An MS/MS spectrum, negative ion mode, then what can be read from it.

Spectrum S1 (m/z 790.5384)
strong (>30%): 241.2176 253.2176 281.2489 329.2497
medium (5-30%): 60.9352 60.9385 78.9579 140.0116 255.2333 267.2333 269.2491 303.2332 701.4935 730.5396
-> Head-group and chain ions give phosphatidylethanolamine: PE 18:1_22:5, C45H78NO8P, [M-H]-. Double-bond positions are not determined. It comes off at 10.1 min.
Fragment ions: 701.4935: C42H70O6P- (C3H7NO2 lost); 329.2497: C22H33O2-; 303.2332: C20H31O2-; 281.2489: C18H33O2-; 269.2491: C17H33O2-; 267.2333: C17H31O2-; 255.2333: C16H31O2-; 253.2176: C16H29O2-; 241.2176: C15H29O2-; 140.0116: C2H7NO4P-

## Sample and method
Organism or sample type: Danio rerio
MS platform: Thermo Q Exactive HF-X Orbitrap
Genotype: tango2 mutant
Material: muscle
Time: 4 weeks
Method: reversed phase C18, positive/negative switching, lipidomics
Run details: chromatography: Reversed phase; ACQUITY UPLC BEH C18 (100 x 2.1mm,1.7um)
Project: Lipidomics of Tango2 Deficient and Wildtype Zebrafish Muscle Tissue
